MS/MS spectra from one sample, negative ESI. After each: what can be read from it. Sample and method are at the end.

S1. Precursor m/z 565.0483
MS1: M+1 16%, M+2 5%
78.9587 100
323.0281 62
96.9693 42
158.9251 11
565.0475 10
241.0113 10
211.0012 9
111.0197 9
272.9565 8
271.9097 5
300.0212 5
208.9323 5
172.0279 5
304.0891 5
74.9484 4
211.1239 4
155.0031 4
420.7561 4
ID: Level 2: Uridine diphosphate glucose | C15H24N2O17P2 | [M-H]- | O=c1nc(O)ccn1C1OC(COP(=O)(O)OP(=O)(O)OC2OC(CO)C(O)C(O)C2O)C(O)C1O Regioisomers cannot be ruled out by MS2. Elutes at 448 s. Collision energy 35.
Fragment ions: m/z 78.9587 O3P- | m/z 96.9693 H2O4P- | m/z 111.0197 C4H3N2O2- | m/z 211.0012 C5H8O7P- | m/z 241.0113 C6H10O8P- | m/z 272.9565 C5H7O9P2- | m/z 323.0281 C9H12N2O9P- | m/z 565.0475 C15H23N2O17P2- (precursor)

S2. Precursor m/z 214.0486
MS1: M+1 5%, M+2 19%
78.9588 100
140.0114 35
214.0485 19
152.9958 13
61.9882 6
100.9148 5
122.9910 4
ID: The ion is C5H13NO6P-. Estimated probability 1.00. Elutes at 450 s. Collision energy 35.
Fragment ions: m/z 78.9588 O3P- | m/z 140.0114 C2H7NO4P- | m/z 152.9958 C3H6O5P- | m/z 214.0485 C5H13NO6P- (precursor)

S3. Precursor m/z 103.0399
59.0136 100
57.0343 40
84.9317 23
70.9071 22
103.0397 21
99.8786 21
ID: The ion is C4H7O3-. Estimated probability 0.92. Elutes at 450 s. Collision energy 35.
Fragment ions: m/z 57.0343 C3H5O- | m/z 59.0136 C2H3O2- | m/z 103.0397 C4H7O3- (precursor)

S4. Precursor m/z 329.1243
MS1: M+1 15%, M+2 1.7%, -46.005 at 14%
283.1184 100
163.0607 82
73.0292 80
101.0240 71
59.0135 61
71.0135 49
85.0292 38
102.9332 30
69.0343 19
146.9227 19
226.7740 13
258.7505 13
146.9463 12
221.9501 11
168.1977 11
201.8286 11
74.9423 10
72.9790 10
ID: The ion is C15H21O8-. Estimated probability 1.00. Elutes at 453 s. Collision energy 35.
Fragment ions: m/z 59.0135 C2H3O2- | m/z 69.0343 C4H5O- | m/z 71.0135 C3H3O2- | m/z 73.0292 C3H5O2- | m/z 85.0292 C4H5O2- | m/z 101.0240 C4H5O3- | m/z 163.0607 C6H11O5- | m/z 283.1184 C14H19O6-

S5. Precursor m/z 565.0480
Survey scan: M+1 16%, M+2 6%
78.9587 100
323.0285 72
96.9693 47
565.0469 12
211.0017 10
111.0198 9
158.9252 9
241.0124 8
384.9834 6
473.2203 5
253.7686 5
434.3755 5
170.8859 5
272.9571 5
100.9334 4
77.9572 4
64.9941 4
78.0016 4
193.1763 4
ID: Putatively Uridine diphosphate glucose (C15H24N2O17P2, [M-H]-): O=c1nc(O)ccn1C1OC(COP(=O)(O)OP(=O)(O)OC2OC(CO)C(O)C(O)C2O)C(O)C1O Isomers are not excluded. Elutes at 453 s. Collision energy 35.
Fragment ions: m/z 78.9587 O3P- | m/z 96.9693 H2O4P- | m/z 111.0198 C4H3N2O2- | m/z 211.0017 C5H8O7P- | m/z 384.9834 C9H11N2O11P2- | m/z 565.0469 C15H23N2O17P2- (precursor)

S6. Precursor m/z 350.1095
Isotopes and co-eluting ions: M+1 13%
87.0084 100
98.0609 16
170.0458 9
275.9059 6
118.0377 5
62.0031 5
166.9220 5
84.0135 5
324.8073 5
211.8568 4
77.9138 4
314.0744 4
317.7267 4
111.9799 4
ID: Likely formula C13H21NO10 ([M-H]-, ion C13H20NO10-). Estimated probability 0.91. Elutes at 454 s. Collision energy 35.
Possible structures for C13H21NO10 [M-H]- (probability): N-Acetyl-9-O-acetylneuraminic acid, CC(=O)NC1C(O)CC(O)(C(=O)O)OC1C(O)C(O)COC(C)=O (49%) | 7-O-Acetyl-N-acetylneuraminic acid, CC(=O)NC1C(O)CC(O)(C(=O)O)OC1C(OC(C)=O)C(O)CO (11%) | CC(=O)NC1C(OC(C)=O)CC(O)(C(=O)O)OC1C(O)C(O)CO (6%) | CC(=O)NC1C(O)CC(O)(C(=O)O)OC1C(O)C(CO)OC(C)=O (4%) | not listed (30%)
Fragment ions: m/z 62.0031 C4N- | m/z 87.0084 C3H3O3- | m/z 98.0609 C5H8NO- | m/z 170.0458 C7H8NO4-

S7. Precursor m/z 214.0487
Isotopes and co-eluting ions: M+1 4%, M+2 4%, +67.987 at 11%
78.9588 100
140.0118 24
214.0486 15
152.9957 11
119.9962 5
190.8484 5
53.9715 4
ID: The ion is C5H13NO6P-. Estimated probability 1.00. Elutes at 455 s. Collision energy 35.
Fragment ions: m/z 78.9588 O3P- | m/z 140.0118 C2H7NO4P- | m/z 152.9957 C3H6O5P- | m/z 214.0486 C5H13NO6P- (precursor)

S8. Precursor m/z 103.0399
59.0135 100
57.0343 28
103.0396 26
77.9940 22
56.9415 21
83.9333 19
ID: The ion is C4H7O3-. Estimated probability 0.92. Elutes at 455 s. Collision energy 35.
Fragment ions: m/z 57.0343 C3H5O- | m/z 59.0135 C2H3O2- | m/z 103.0396 C4H7O3- (precursor)

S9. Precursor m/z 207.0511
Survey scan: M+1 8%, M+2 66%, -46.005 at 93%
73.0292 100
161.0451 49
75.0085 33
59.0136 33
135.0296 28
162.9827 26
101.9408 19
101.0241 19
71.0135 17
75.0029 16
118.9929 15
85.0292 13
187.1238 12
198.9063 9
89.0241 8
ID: The ion is C7H11O7-. Class: Organooxygen compounds. Estimated probability 1.00. Elutes at 457 s. Collision energy 35.
Fragment ions: m/z 59.0136 C2H3O2- | m/z 71.0135 C3H3O2- | m/z 73.0292 C3H5O2- | m/z 75.0085 C2H3O3- | m/z 85.0292 C4H5O2- | m/z 89.0241 C3H5O3- | m/z 101.0241 C4H5O3- | m/z 135.0296 C4H7O5- | m/z 161.0451 C6H9O5-

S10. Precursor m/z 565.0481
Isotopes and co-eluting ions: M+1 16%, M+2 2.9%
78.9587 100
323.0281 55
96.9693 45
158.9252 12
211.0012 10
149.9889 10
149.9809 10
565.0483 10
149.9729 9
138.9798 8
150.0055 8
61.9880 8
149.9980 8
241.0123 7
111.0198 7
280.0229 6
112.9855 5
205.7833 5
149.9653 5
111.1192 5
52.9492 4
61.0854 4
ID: Likely formula C15H24N2O17P2 ([M-H]-, ion C15H23N2O17P2-). Estimated probability 0.98. Elutes at 459 s. Collision energy 35.
Possible structures for C15H24N2O17P2 [M-H]- (probability): Uridine diphosphate glucose, O=c1nc(O)ccn1C1OC(COP(=O)(O)OP(=O)(O)OC2OC(CO)C(O)C(O)C2O)C(O)C1O (30%) | O=c1ccn(C2OC(COP(=O)(O)OP(=O)(O)OC3OC(C(O)CO)C(O)C3O)C(O)C2O)c(=O)[nH]1 (11%) | O=CC(O)C(O)C(O)C(CO)OP(=O)(OCC1OC(n2ccc(=O)[nH]c2=O)C(O)C1O)OP(=O)(O)O (10%) | O=c1ccn(C2OC(COP(=O)(O)OP(=O)(O)OCC3(O)OC(CO)C(O)C3O)C(O)C2O)c(=O)[nH]1 (6%) | O=c1ccn(C2OC(COP(=O)(O)OP(=O)(O)OC3C(O)C(O)C(O)C(O)C3O)C(O)C2O)c(=O)[nH]1 (4%) | not listed (39%)
Fragment ions: m/z 78.9587 O3P- | m/z 96.9693 H2O4P- | m/z 111.0198 C4H3N2O2- | m/z 138.9798 C2H4O5P- | m/z 211.0012 C5H8O7P- | m/z 241.0123 C6H10O8P- | m/z 280.0229 C8H11NO8P- | m/z 323.0281 C9H12N2O9P- | m/z 565.0483 C15H23N2O17P2- (precursor)

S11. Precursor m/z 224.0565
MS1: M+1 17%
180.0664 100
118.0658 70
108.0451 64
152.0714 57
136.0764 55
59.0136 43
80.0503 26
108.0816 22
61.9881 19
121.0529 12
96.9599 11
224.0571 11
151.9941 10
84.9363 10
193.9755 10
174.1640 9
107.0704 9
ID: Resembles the [M-H]- spectrum of 3-[5-acetyl-4-(carboxymethyl)-1H-pyrrol-3-yl]propanoic acid (CC(=O)c1[nH]cc(CCC(=O)O)c1CC(=O)O, m/z 238.0721); the precursor differs by -CH2. Ion C10H10NO5-, neutral C10H11NO5. Likely change: one CH2 fewer (demethylated form or lower homolog). The formula is firmer than the structure. Elutes at 459 s. Collision energy 35.
Fragment ions: m/z 59.0136 C2H3O2- | m/z 80.0503 C5H6N- | m/z 108.0451 C6H6NO- | m/z 108.0816 C7H10N- | m/z 118.0658 C8H8N- | m/z 121.0529 C7H7NO-• | m/z 136.0764 C8H10NO- | m/z 152.0714 C8H10NO2- | m/z 180.0664 C9H10NO3- | m/z 224.0571 C10H10NO5- (precursor)

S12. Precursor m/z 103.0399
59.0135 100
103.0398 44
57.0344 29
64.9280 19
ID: The ion is C4H7O3-. Estimated probability 0.97. Elutes at 460 s. Collision energy 35.
Fragment ions: m/z 57.0344 C3H5O- | m/z 59.0135 C2H3O2- | m/z 103.0398 C4H7O3- (precursor)

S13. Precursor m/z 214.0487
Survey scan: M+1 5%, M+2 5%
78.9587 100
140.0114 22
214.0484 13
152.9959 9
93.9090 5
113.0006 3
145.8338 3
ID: The ion is C5H13NO6P-. Estimated probability 1.00. Elutes at 460 s. Collision energy 35.
Fragment ions: m/z 78.9587 O3P- | m/z 140.0114 C2H7NO4P- | m/z 152.9959 C3H6O5P- | m/z 214.0484 C5H13NO6P- (precursor)

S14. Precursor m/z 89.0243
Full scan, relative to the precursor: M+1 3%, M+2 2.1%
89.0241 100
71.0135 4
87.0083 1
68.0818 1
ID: Likely formula C3H6O3 ([M-H]-, ion C3H5O3-). Estimated probability 0.99. Elutes at 461 s. Collision energy 35.
Possible structures for C3H6O3 [M-H]- (probability): Lactic acid, CC(O)C(=O)O (28%) | Dihydroxyacetone, O=C(CO)CO (13%) | not listed (59%)
Fragment ions: m/z 71.0135 C3H3O2- | m/z 89.0241 C3H5O3- (precursor)

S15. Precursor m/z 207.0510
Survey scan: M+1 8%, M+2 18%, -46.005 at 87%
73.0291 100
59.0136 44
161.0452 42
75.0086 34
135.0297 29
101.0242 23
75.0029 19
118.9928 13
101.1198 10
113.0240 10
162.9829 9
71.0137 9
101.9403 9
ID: The ion is C7H11O7-. Estimated probability 1.00. Elutes at 462 s. Collision energy 35.
Fragment ions: m/z 59.0136 C2H3O2- | m/z 71.0137 C3H3O2- | m/z 73.0291 C3H5O2- | m/z 75.0086 C2H3O3- | m/z 101.0242 C4H5O3- | m/z 113.0240 C5H5O3- | m/z 135.0297 C4H7O5- | m/z 161.0452 C6H9O5-

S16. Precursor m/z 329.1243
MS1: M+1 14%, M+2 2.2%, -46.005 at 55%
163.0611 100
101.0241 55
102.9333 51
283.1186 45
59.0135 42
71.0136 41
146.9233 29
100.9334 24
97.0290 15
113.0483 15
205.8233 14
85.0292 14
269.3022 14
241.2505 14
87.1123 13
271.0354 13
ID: The ion is C15H21O8-. Estimated probability 1.00. Elutes at 463 s. Collision energy 35.
Fragment ions: m/z 59.0135 C2H3O2- | m/z 71.0136 C3H3O2- | m/z 85.0292 C4H5O2- | m/z 97.0290 C5H5O2- | m/z 101.0241 C4H5O3- | m/z 163.0611 C6H11O5- | m/z 283.1186 C14H19O6-

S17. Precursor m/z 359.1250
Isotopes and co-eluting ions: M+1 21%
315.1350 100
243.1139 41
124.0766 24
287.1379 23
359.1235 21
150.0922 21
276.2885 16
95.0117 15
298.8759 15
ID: Likely formula C18H20N2O6 ([M-H]-, ion C18H19N2O6-). Estimated probability 0.92. Elutes at 464 s. Collision energy 35.
Possible structures for C18H20N2O6 [M-H]- (probability): CC1=C(CCC(=O)O)C(=Cc2[nH]c(C=O)c(C)c2CCC(=O)O)NC1=O (in silico) (12%) | not listed (88%)
Fragment ions: m/z 124.0766 C7H10NO- | m/z 150.0922 C9H12NO- | m/z 243.1139 C14H15N2O2- | m/z 315.1350 C17H19N2O4- | m/z 359.1235 C18H19N2O6- (precursor)

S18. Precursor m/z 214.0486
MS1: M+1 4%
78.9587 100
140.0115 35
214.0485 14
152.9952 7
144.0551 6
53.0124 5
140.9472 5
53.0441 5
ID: The ion is C5H13NO6P-. Estimated probability 1.00. Elutes at 466 s. Collision energy 35.
Fragment ions: m/z 78.9587 O3P- | m/z 140.0115 C2H7NO4P- | m/z 152.9952 C3H6O5P- | m/z 214.0485 C5H13NO6P- (precursor)

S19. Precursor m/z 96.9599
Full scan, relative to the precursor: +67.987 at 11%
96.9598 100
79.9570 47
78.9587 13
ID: The ion is HO4S-. Possibly formed in the source. Estimated probability 0.96. Elutes at 467 s. Collision energy 35.

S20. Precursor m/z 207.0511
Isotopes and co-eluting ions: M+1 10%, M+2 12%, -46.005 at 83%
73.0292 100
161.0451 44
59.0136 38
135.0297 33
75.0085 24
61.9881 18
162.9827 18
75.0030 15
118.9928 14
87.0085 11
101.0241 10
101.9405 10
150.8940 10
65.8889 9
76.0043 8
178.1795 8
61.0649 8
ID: The ion is C7H11O7-. Estimated probability 0.99. Elutes at 468 s. Collision energy 35.
Fragment ions: m/z 59.0136 C2H3O2- | m/z 61.0649 C3H9O- | m/z 73.0292 C3H5O2- | m/z 75.0085 C2H3O3- | m/z 87.0085 C3H3O3- | m/z 101.0241 C4H5O3- | m/z 135.0297 C4H7O5- | m/z 161.0451 C6H9O5-

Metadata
Organism or sample type: Homo sapiens
Instrument: Thermo Fusion Tribrid Orbitrap
This injection: material: colon biopsy; treatment: none (non-IBD control); clinical group: non-IBD control; factor: Control; chromatography: Reversed phase; ACQUITY UPLC CSH C18 (100 x 1 mm, 1.7 um); sample source: Biopsy
Data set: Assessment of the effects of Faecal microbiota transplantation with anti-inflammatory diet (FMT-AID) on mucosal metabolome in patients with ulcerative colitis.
